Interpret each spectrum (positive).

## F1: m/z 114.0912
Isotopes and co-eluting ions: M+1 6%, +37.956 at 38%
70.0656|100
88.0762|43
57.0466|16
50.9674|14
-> Ion formula C6H12NO+; adduct and structure open. (p = 0.92). RT 1391 s. CE 35.
Chance of each structure for C6H11NO [M+H]+: 16% 2,4,5-trimethyl-2,5-dihydro-1,3-oxazole, CC1=NC(C)OC1C; 84% not listed
Annotated peaks: 88.0762 C4H10NO+ (loss of C2H2); 70.0656 C4H8N+ (loss of C2H4O)

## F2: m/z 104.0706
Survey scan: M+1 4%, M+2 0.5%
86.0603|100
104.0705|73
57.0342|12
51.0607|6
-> Ion formula C4H10NO2+; adduct and structure open. (p = 0.90). RT 1452 s. CE 35.
Annotated peaks: 104.0705 C4H10NO2+ (precursor); 86.0603 C4H8NO+ (loss of H2O); 57.0342 C3H5O+ (loss of CH5NO)

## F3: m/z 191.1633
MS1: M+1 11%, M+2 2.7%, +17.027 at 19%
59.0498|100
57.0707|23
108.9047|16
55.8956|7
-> Likely formula C10H22O3 ([M+H]+, ion C10H23O3+). (p = 0.98). RT 1513 s. CE 35.
Chance of each structure for C10H22O3 [M+H]+: 19% 1-(1-butoxypropan-2-yloxy)propan-2-ol, CCCCOCC(C)OCC(C)O; 3% 2-(2-butoxypropoxy)propan-1-ol, CCCCOC(C)COC(C)CO; 78% not listed
Annotated peaks: 59.0498 C3H7O+; 57.0707 C4H9+

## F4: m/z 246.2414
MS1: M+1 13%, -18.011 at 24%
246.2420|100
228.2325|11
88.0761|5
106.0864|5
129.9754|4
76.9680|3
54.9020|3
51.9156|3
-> Ion formula C14H32NO2+; adduct and structure open. Class: Fatty Acyls. (p = 1.00). RT 1402 s. CE 35.
Annotated peaks: 246.2420 C14H32NO2+ (precursor); 228.2325 C14H30NO+ (loss of H2O)

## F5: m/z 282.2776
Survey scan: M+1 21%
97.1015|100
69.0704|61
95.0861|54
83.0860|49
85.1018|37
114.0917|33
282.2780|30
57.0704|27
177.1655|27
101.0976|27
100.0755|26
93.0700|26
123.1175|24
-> Ion formula C18H36NO+; adduct and structure open. (p = 0.99). RT 1460 s. CE 35.
Annotated peaks: 282.2780 C18H36NO+ (precursor); 123.1175 C9H15+; 114.0917 C6H12NO+; 100.0755 C5H10NO+; 97.1015 C7H13+; 95.0861 C7H11+; 93.0700 C7H9+; 85.1018 C6H13+; 83.0860 C6H11+; 69.0704 C5H9+; 57.0704 C4H9+

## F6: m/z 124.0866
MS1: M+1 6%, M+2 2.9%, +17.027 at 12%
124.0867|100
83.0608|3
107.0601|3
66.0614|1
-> Ion formula C6H10N3+; adduct and structure open. (p = 1.00). RT 1633 s. CE 35.
Annotated peaks: 124.0867 C6H10N3+ (precursor); 107.0601 C6H7N2+ (loss of NH3); 83.0608 C4H7N2+ (loss of C2H3N)

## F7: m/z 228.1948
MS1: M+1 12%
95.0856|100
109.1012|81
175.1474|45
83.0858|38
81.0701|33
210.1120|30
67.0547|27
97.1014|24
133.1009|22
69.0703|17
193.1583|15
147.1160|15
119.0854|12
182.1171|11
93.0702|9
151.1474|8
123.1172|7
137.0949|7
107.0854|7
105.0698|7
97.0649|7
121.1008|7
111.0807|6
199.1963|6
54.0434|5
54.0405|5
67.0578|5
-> Ion formula C13H26NO2+; adduct and structure open. (p = 1.00). RT 1398 s. CE 35.
Annotated peaks: 193.1583 C13H21O+ (loss of H2O + NH3); 175.1474 C13H19+ (loss of 2 H2O + NH3); 151.1474 C11H19+ (loss of C2H7NO2); 147.1160 C11H15+ (loss of C2H11NO2); 133.1009 C10H13+ (loss of C3H13NO2); 123.1172 C9H15+; 121.1008 C9H13+; 119.0854 C9H11+; 111.0807 C7H11O+; 109.1012 C8H13+; 107.0854 C8H11+; 105.0698 C8H9+; 97.1014 C7H13+; 97.0649 C6H9O+; 95.0856 C7H11+; 93.0702 C7H9+; 83.0858 C6H11+; 81.0701 C6H9+; 69.0703 C5H9+; 67.0547 C5H7+

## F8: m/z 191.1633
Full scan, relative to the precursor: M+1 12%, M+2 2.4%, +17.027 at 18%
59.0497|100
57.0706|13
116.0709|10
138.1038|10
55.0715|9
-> Ion formula C10H23O3+; adduct and structure open. (p = 0.95). RT 1489 s. CE 35.
Annotated peaks: 59.0497 C3H7O+; 57.0706 C4H9+

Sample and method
Species: Mus musculus
Instrument: Thermo Q Exactive Orbitrap
Preparation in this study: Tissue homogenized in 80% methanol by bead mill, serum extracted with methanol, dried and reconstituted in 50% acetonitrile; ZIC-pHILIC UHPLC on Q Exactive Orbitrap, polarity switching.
Health: normal pregnancy (euglycemic)
Treatment: 13C-glucose infusion of dam for 3 hours
Material: fetal brain
Genotype: wild type dam
Time: embryonic day 15
Dataset: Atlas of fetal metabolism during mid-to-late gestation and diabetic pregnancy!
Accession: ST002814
